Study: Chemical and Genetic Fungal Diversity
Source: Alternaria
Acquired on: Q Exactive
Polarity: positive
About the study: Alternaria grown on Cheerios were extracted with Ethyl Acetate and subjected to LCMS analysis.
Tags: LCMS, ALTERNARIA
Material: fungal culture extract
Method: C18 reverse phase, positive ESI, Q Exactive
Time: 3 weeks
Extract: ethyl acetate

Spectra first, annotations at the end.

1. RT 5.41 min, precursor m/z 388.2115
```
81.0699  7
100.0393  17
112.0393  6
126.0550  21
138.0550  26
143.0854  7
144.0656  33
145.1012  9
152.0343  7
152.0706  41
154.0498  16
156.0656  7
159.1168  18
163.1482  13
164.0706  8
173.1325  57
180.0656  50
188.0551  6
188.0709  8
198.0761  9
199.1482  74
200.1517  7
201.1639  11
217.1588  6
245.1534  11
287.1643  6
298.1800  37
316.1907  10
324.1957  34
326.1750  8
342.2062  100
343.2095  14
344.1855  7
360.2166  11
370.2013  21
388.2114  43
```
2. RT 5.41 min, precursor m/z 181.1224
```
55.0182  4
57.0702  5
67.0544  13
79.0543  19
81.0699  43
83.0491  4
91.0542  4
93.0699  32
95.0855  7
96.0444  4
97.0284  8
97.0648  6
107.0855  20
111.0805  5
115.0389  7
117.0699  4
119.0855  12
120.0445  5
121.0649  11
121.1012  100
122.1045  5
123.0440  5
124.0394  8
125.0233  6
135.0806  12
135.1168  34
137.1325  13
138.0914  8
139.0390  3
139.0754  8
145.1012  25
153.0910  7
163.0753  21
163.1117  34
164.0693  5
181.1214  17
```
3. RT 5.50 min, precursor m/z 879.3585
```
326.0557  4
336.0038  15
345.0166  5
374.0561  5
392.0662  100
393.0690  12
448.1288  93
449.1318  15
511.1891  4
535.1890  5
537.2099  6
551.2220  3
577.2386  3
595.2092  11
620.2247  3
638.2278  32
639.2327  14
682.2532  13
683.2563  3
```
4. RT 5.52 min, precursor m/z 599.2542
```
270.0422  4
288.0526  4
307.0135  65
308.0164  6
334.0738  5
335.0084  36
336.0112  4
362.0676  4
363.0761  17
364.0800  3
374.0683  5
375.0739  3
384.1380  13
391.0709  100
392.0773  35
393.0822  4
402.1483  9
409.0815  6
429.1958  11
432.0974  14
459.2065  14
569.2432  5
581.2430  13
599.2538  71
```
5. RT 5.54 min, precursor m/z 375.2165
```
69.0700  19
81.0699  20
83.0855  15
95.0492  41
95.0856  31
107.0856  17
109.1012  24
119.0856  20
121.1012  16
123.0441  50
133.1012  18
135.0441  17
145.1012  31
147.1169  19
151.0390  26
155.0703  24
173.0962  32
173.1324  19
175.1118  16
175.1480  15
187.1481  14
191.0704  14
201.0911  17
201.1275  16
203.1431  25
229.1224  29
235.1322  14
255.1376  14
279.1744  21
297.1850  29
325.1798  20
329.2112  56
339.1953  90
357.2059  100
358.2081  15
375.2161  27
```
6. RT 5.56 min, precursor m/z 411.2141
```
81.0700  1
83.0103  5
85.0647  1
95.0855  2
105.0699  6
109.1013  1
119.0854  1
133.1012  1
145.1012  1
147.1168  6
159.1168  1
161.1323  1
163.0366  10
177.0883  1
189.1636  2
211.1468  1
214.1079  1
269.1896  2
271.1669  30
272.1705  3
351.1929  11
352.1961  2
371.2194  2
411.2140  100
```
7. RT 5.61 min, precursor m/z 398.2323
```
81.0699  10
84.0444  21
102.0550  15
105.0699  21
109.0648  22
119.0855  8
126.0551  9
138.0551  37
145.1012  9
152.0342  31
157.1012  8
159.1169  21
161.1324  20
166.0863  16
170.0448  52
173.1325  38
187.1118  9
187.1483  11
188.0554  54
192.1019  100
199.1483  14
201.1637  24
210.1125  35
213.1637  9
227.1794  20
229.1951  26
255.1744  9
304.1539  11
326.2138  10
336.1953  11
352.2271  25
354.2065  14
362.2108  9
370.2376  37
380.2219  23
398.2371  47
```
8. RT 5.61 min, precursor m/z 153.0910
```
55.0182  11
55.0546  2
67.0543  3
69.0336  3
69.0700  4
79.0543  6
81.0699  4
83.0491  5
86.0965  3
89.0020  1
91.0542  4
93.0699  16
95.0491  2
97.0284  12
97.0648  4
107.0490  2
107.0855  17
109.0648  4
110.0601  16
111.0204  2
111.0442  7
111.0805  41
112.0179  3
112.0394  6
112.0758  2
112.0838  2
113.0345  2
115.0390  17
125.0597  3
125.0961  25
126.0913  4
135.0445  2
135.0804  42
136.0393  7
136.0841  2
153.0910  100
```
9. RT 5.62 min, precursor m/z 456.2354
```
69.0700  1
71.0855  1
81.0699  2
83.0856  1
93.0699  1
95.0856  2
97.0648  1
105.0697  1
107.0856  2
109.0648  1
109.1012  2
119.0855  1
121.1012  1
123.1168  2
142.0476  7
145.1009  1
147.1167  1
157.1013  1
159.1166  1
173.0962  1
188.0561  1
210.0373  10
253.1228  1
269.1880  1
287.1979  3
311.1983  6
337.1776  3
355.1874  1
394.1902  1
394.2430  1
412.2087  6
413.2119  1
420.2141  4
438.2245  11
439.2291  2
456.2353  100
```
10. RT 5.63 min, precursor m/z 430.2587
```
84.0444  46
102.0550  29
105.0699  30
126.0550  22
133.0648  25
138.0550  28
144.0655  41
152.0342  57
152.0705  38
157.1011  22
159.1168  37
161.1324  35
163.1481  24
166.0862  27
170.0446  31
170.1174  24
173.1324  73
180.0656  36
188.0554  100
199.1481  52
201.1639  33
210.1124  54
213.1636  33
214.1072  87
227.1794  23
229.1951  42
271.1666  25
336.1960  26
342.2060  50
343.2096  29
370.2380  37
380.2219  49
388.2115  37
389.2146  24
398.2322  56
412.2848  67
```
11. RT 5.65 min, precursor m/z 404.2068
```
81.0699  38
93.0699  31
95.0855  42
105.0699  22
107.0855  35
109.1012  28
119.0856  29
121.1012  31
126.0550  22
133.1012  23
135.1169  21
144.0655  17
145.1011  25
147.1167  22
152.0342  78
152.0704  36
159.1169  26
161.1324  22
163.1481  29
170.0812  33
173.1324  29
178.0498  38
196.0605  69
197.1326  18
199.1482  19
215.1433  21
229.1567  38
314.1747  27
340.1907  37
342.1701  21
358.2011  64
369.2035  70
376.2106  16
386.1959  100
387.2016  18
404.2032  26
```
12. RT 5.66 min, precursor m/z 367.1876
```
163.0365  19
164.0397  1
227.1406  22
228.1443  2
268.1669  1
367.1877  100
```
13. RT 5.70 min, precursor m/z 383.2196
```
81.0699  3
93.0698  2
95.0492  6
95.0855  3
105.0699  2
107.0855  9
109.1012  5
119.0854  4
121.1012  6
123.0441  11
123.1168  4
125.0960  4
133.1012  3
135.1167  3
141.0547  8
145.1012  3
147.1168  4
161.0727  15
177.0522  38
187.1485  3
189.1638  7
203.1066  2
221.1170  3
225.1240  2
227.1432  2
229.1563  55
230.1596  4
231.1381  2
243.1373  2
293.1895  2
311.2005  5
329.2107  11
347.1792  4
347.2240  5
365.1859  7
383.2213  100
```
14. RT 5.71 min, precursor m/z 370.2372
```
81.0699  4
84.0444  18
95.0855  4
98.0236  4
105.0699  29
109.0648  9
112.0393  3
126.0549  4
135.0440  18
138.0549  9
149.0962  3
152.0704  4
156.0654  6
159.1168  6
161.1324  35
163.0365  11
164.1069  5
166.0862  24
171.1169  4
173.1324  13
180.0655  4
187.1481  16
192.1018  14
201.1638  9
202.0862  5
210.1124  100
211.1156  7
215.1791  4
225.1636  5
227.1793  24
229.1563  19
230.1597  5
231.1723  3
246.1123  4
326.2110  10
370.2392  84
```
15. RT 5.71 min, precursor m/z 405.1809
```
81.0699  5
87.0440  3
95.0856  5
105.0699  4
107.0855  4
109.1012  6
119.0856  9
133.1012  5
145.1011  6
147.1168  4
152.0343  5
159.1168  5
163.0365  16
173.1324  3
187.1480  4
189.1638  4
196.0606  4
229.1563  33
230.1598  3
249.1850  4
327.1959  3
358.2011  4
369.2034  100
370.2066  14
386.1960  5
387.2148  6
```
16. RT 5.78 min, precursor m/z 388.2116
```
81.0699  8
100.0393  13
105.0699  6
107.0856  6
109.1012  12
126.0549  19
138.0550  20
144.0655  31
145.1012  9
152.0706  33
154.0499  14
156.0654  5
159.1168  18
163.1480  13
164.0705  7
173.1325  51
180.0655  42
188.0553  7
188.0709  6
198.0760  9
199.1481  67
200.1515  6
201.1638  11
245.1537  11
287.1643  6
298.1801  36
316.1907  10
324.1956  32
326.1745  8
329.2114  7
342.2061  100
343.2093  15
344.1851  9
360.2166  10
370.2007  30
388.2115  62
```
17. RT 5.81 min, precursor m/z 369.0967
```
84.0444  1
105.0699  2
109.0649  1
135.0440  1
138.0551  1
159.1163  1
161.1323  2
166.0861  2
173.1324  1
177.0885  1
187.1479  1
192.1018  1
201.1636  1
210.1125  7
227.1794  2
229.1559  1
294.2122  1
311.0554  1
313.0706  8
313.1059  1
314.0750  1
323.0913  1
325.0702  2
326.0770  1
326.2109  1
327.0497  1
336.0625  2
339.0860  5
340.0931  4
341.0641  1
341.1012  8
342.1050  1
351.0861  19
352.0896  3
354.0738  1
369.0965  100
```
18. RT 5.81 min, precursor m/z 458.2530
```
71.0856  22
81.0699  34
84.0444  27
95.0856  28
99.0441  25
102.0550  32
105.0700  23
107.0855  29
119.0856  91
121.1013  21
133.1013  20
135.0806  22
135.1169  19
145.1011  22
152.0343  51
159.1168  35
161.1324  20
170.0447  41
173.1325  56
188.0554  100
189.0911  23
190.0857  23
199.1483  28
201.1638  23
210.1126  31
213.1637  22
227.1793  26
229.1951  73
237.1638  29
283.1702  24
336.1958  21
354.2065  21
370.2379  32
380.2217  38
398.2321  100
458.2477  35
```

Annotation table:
1 (388.2115): Composition C22H30NO5+; not identified further.
2 (181.1224): C11H17O2+; most likely C11H16O2 as [M+H]+. No structure assigned.
3 (879.3585): No annotation.
4 (599.2542): The ion is best explained as C28H33F2N8O5+.
5 (375.2165): Composition C22H31O5+; not identified further.
6 (411.2141): C23H32NaO5+; most likely C23H32O5 as [M+Na]+. No structure assigned.
7 (398.2323): C24H32NO4+; most likely C24H31NO4 as [M+H]+. No structure assigned.
8 (153.0910): Composition C9H13O2+; not identified further.
9 (456.2354): C24H35NNaO6+; most likely C24H35NO6 as [M+Na]+. No structure assigned.
10 (430.2587): C25H36NO5+; most likely C25H35NO5 as [M+H]+. No structure assigned.
11 (404.2068): C22H30NO6+; most likely C22H29NO6 as [M+H]+. No structure assigned.
12 (367.1876): C21H28NaO4+; most likely C21H28O4 as [M+Na]+. No structure assigned.
Candidates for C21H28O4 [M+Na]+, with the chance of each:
  CC1CC(=O)C2=C(O1)OC1(C)CCC3C(C)(C)C=CC(=O)C3(C)C1C2 (0.16)
  CC1CC2=C(CC3C(C)(CCC4C(C)(C)C=CC(=O)C43C)O2)C(=O)O1 (0.09)
  CC(C=O)=CCCC(C)C1=CCC2(C)OC3=C(CC12)C(=O)CCC3O (0.05)
  other (0.70)
13 (383.2196): C22H32NaO4+; most likely C22H32O4 as [M+Na]+. No structure assigned.
14 (370.2372): Composition C23H32NO3+; not identified further.
15 (405.1809): C21H31ClNaO4+; most likely C21H31ClO4 as [M+Na]+. No structure assigned.
16 (388.2116): Composition C22H30NO5+; not identified further.
17 (369.0967): C20H17O7+; most likely C20H16O7 as [M+H]+. No structure assigned.
18 (458.2530): C26H36NO6+; most likely C26H35NO6 as [M+H]+. No structure assigned.
